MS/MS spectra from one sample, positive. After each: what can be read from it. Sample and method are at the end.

{"SpectrumId": "F1", "ParentMz": 938.8190, "PrecursorCharge": "1+", "mz": [938.821, 921.797, 856.736, 651.534, 641.552, 639.532, 629.549, 627.535, 617.549, 615.534, 613.528, 603.533, 601.516, 591.536, 589.522, 339.289, 301.254], "I": [100, 6, 1, 1, 1, 10, 2, 1, 1, 9, 1, 20, 1, 4, 2, 1, 1], "assignment": ["precursor", "", "C54H98NO6+ (C6H10 lost)", "C43H71O4+", "C42H73O4+", "C42H71O4+", "C41H73O4+", "C41H71O4+", "C40H73O4+", "C40H71O4+", "", "C39H71O4+", "C39H69O4+", "", "C41H67NO+•", "C21H39O3+", ""]}
Assignment: Composition C60H108NO6+; not identified further. Estimated probability 0.99. tR 10.5 min.

{"SpectrumId": "F2", "ParentMz": 950.8198, "PrecursorCharge": "1+", "mz": [950.821, 933.792, 677.548, 651.533, 649.517, 629.554, 627.538, 605.553, 603.534, 601.521, 577.524, 339.289, 311.239, 289.251, 271.242], "I": [100, 7, 1, 8, 4, 2, 18, 15, 5, 2, 1, 3, 1, 1, 1], "assignment": ["precursor", "C61H105O6+ (NH3 lost)", "C45H73O4+", "C43H71O4+", "C43H69O4+", "", "C41H71O4+", "", "C39H71O4+", "", "", "C21H39O3+", "", "C20H33O+", "C20H31+"]}
Assignment: Composition C61H108NO6+; not identified further. Class: Glycerolipids. Estimated probability 1.00. tR 10.5 min.

{"SpectrumId": "F3", "ParentMz": 940.8374, "PrecursorCharge": "1+", "mz": [940.833, 923.806, 905.799, 667.563, 655.564, 653.549, 643.568, 641.552, 631.564, 629.552, 627.534, 617.550, 615.534, 613.520, 603.534, 591.537, 589.515, 577.521, 563.504, 339.288, 289.253, 271.243], "I": [100, 13, 2, 3, 3, 2, 1, 17, 4, 2, 4, 20, 3, 2, 8, 3, 3, 5, 2, 2, 1, 1], "assignment": ["precursor", "C60H107O6+ (NH3 lost)", "C60H105O5+ (H2O + NH3 lost)", "C44H75O4+", "C43H75O4+", "C43H73O4+", "C42H75O4+", "C42H73O4+", "C41H75O4+", "C41H73O4+", "C41H71O4+", "C40H73O4+", "C40H71O4+", "C40H69O4+", "C39H71O4+", "", "C38H69O4+", "", "C36H67O4+", "C21H39O3+", "C20H33O+", "C20H31+"]}
Assignment: Composition C60H110NO6+; not identified further. Class: Glycerolipids. Estimated probability 0.98. tR 10.7 min.

{"SpectrumId": "F4", "ParentMz": 954.8502, "PrecursorCharge": "1+", "mz": [954.852, 951.804, 937.825, 919.816, 683.600, 681.584, 657.590, 655.566, 631.567, 629.552, 627.537, 605.550, 603.535, 601.522, 577.520, 367.323, 339.290, 317.285, 299.275, 289.254, 271.243, 265.254], "I": [100, 6, 74, 19, 4, 17, 9, 73, 48, 32, 22, 5, 59, 5, 25, 4, 15, 14, 8, 7, 4, 5], "assignment": ["precursor", "", "C61H109O6+ (NH3 lost)", "", "C45H79O4+", "C45H77O4+", "", "C43H75O4+", "C41H75O4+", "C41H73O4+", "C41H71O4+", "C39H73O4+", "C39H71O4+", "", "", "", "C21H39O3+", "C22H37O+", "C22H35+", "C20H33O+", "C20H31+", "C18H33O+"]}
Assignment: Composition C61H112NO6+; not identified further. Estimated probability 0.98. tR 10.7 min.

{"SpectrumId": "F5", "ParentMz": 654.6171, "PrecursorCharge": "1+", "mz": [654.619, 383.366, 369.352, 243.210], "I": [20, 8, 100, 4], "assignment": ["precursor", "C28H47+", "C27H45+", "C18H27+"]}
Assignment: [M+NH4]+ of CE 17:1, C44H76O2 (rule-based lipid annotation). The chain is known only by its carbons and double bonds. tR 10.8 min.

{"SpectrumId": "F6", "ParentMz": 968.8683, "PrecursorCharge": "1+", "mz": [968.866, 951.841, 933.830, 695.600, 683.600, 681.580, 669.582, 667.559, 659.599, 657.581, 655.563, 645.583, 643.569, 641.547, 631.566, 627.534, 619.570, 617.551, 605.550, 603.534, 591.536, 339.290], "I": [100, 12, 2, 1, 1, 4, 12, 4, 2, 1, 4, 7, 2, 3, 4, 1, 1, 5, 5, 2, 8, 1], "assignment": ["precursor", "C62H111O6+ (NH3 lost)", "C62H109O5+ (H2O + NH3 lost)", "C46H79O4+", "C45H79O4+", "C45H77O4+", "C44H77O4+", "", "C43H79O4+", "C43H77O4+", "C43H75O4+", "C42H77O4+", "C42H75O4+", "C42H73O4+", "C41H75O4+", "C41H71O4+", "", "C40H73O4+", "C39H73O4+", "C39H71O4+", "", "C21H39O3+"]}
Assignment: Composition C62H114NO6+; not identified further. Class: Glycerolipids. Estimated probability 0.98. tR 10.9 min.

{"SpectrumId": "F7", "ParentMz": 680.6376, "PrecursorCharge": "1+", "mz": [680.644, 663.607, 663.458, 607.378, 551.345, 495.269, 439.190, 383.357, 381.352, 369.352], "I": [20, 18, 100, 24, 12, 11, 9, 6, 21, 54], "assignment": ["", "C46H79O2+ (NH3 lost)", "", "", "", "", "", "", "C28H45+", "C27H45+"]}
Assignment: Level 3: CE 19:2 | C46H78O2 | [M+NH4]+. tR 10.9 min.

{"SpectrumId": "F8", "ParentMz": 944.8653, "PrecursorCharge": "1+", "mz": [944.866, 927.843, 673.616, 671.599, 659.601, 657.582, 647.598, 645.584, 643.566, 633.583, 631.568, 629.554, 619.568, 617.552, 615.533, 605.553, 603.537, 593.553, 591.535, 589.519, 575.503, 561.489], "I": [100, 7, 5, 5, 8, 8, 4, 33, 8, 4, 11, 8, 13, 12, 2, 3, 9, 4, 5, 6, 2, 2], "assignment": ["precursor", "", "", "C44H79O4+", "", "C43H77O4+", "C42H79O4+", "C42H77O4+", "C42H75O4+", "C41H77O4+", "C41H75O4+", "", "C40H75O4+", "C40H73O4+", "C40H71O4+", "", "C39H71O4+", "C38H73O4+", "C38H71O4+", "C38H69O4+", "C37H67O4+", "C36H65O4+"]}
Assignment: Composition C60H114NO6+; not identified further. Class: Glycerolipids. Estimated probability 0.98. tR 11.0 min.

{"SpectrumId": "F9", "ParentMz": 1008.8986, "PrecursorCharge": "1+", "mz": [1008.898, 991.872, 973.867, 735.630, 711.631, 709.613, 707.603, 687.630, 685.614, 683.594, 681.582, 659.598, 657.578, 655.570, 653.555, 633.579, 631.567, 629.548, 627.531, 625.522, 603.531, 339.290], "I": [100, 13, 1, 1, 1, 10, 2, 6, 12, 2, 4, 5, 3, 1, 2, 1, 6, 1, 2, 2, 3, 1], "assignment": ["precursor", "C65H115O6+ (NH3 lost)", "", "C49H83O4+", "C47H83O4+", "C47H81O4+", "C43H81NO6+•", "", "C45H81O4+", "C45H79O4+", "C45H77O4+", "C43H79O4+", "C43H77O4+", "", "", "C41H77O4+", "", "C41H73O4+", "C41H71O4+", "C41H69O4+", "C39H71O4+", "C21H39O3+"]}
Assignment: Composition C65H118NO6+; not identified further. Class: Glycerolipids. Estimated probability 0.96. tR 11.1 min.

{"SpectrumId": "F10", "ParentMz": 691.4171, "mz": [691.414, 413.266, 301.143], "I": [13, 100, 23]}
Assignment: Not annotated. tR 11.2 min.

{"SpectrumId": "F11", "ParentMz": 734.6805, "PrecursorCharge": "1+", "mz": [734.684, 717.652, 369.351, 301.288, 184.075, 135.116], "I": [81, 5, 100, 4, 34, 5], "assignment": ["precursor", "C50H85O2+ (NH3 lost)", "C27H45+", "C22H37+", "C12H10NO+", "C10H15+"]}
Assignment: Formula only (level 4): ion C50H88NO2+; adduct uncertain. tR 11.3 min.

{"SpectrumId": "F12", "ParentMz": 748.6971, "PrecursorCharge": "1+", "mz": [748.697, 731.670, 369.352], "I": [41, 11, 100], "assignment": ["precursor", "C51H87O2+ (NH3 lost)", "C27H45+"]}
Assignment: CE 24:3, C51H86O2, [M+NH4]+; cholesteryl ester by its class-specific fragments. tR 11.3 min.

{"SpectrumId": "F13", "ParentMz": 922.8815, "PrecursorCharge": "1+", "mz": [922.877, 691.668, 677.646, 663.627, 649.613, 635.599, 621.582, 607.567, 593.553, 579.536, 565.519, 551.505, 537.487, 523.473, 509.454], "I": [100, 2, 7, 11, 24, 8, 6, 2, 3, 1, 4, 4, 12, 3, 2], "assignment": ["precursor", "", "C44H85O4+", "C43H83O4+", "C42H81O4+", "C41H79O4+", "C40H77O4+", "C39H75O4+", "C38H73O4+", "C37H71O4+", "C36H69O4+", "C35H67O4+", "C34H65O4+", "C33H63O4+", "C32H61O4+"]}
Assignment: triacylglycerol; TG 55:0; C58H112O6; [M+NH4]+. Only the total of carbons and double bonds is known. tR 11.4 min.

{"SpectrumId": "F14", "ParentMz": 1038.9458, "PrecursorCharge": "1+", "mz": [1038.943, 1035.617, 1021.918, 1003.904, 767.692, 765.677, 741.676, 739.661, 715.659, 713.645, 711.629, 687.630, 685.614, 683.597, 659.596, 655.566, 629.551, 627.536, 339.288, 317.284, 299.273], "I": [100, 1, 16, 3, 1, 1, 1, 16, 8, 4, 1, 21, 1, 1, 1, 15, 3, 5, 1, 2, 1], "assignment": ["precursor", "", "C67H121O6+ (NH3 lost)", "C67H119O5+ (H2O + NH3 lost)", "C51H91O4+", "C51H89O4+", "C49H89O4+", "C49H87O4+", "C47H87O4+", "C47H85O4+", "C47H83O4+", "C45H83O4+", "C45H81O4+", "C45H79O4+", "C43H79O4+", "C43H75O4+", "C41H73O4+", "C41H71O4+", "C21H39O3+", "C22H37O+", "C22H35+"]}
Assignment: Likely formula C67H120O6 ([M+NH4]+, ion C67H124NO6+). Class: Glycerolipids. Estimated probability 0.92. tR 11.4 min.

{"SpectrumId": "F15", "ParentMz": 892.8708, "PrecursorCharge": "1+", "mz": [875.846, 827.665, 647.634, 621.617, 619.601, 605.547, 593.584, 591.541, 577.518, 549.487], "I": [14, 7, 19, 36, 100, 11, 63, 8, 16, 11], "assignment": ["C57H111O5+ (NH3 lost)", "", "C43H83O3+", "C41H81O3+", "C41H79O3+", "", "C39H77O3+", "", "", ""]}
Assignment: Tentative composition C57H114NO5+. tR 11.5 min.

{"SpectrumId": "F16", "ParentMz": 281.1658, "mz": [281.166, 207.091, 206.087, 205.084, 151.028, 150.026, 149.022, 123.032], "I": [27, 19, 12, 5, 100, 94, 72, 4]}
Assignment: No annotation. tR 11.8 min.

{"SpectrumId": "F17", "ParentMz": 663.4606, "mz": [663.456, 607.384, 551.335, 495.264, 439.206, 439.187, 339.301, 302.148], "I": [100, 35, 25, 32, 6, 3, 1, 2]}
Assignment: No annotation. tR 11.8 min.

{"SpectrumId": "F18", "ParentMz": 820.7388, "PrecursorCharge": "1+", "mz": [820.741, 803.691, 803.542, 785.664, 762.596, 743.645, 743.602, 603.543, 577.502, 575.500, 551.495, 549.489, 547.474, 523.476, 521.461, 473.340, 369.356, 221.052], "I": [100, 2, 1, 3, 2, 2, 3, 5, 4, 12, 1, 24, 9, 1, 26, 2, 1, 1], "assignment": ["precursor", "", "", "", "", "", "", "", "C36H67NO4+•", "C37H67O4+", "", "C35H65O4+", "C35H63O4+", "", "", "", "", ""]}
Assignment: Precursor ion composition C51H98NO6+; no structure assigned. tR 11.8 min.

{"SpectrumId": "F19", "ParentMz": 860.7735, "PrecursorCharge": "1+", "mz": [843.907, 843.735, 843.700, 843.631, 819.669, 675.664, 603.533, 603.510, 601.521, 591.540, 591.374, 589.543, 589.518, 589.501, 575.522, 575.504, 563.524, 563.509, 561.489, 537.503, 492.395, 177.118], "I": [19, 22, 23, 17, 8, 15, 16, 7, 15, 17, 7, 7, 8, 42, 27, 32, 7, 31, 100, 31, 6, 9], "assignment": ["", "", "", "", "", "C45H87O3+", "C39H71O4+", "", "C39H69O4+", "", "", "", "C38H69O4+", "C37H67NO4+•", "C34H71O6+", "C37H67O4+", "", "", "C36H65O4+", "", "", ""]}
Assignment: Composition C54H102NO6+; not identified further. Class: Glycerolipids. Estimated probability 1.00. tR 11.8 min.

{"SpectrumId": "F20", "ParentMz": 1071.0089, "PrecursorCharge": "1+", "mz": [1071.007, 1053.978, 799.754, 771.724, 743.692, 717.677, 715.659, 689.643, 687.627, 685.613, 661.616, 659.595, 631.567, 603.535], "I": [100, 3, 1, 19, 6, 1, 8, 2, 9, 2, 1, 10, 4, 3], "assignment": ["precursor", "C69H129O6+ (NH3 lost)", "C53H99O4+", "C51H95O4+", "C49H91O4+", "C47H89O4+", "C47H87O4+", "C45H85O4+", "C45H83O4+", "C45H81O4+", "C43H81O4+", "C43H79O4+", "C41H75O4+", "C39H71O4+"]}
Assignment: Tentative composition C69H132NO6+. tR 12.2 min.

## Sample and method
This injection: run type: pooled QC; method: positive mode QTOF lipidomics
Project: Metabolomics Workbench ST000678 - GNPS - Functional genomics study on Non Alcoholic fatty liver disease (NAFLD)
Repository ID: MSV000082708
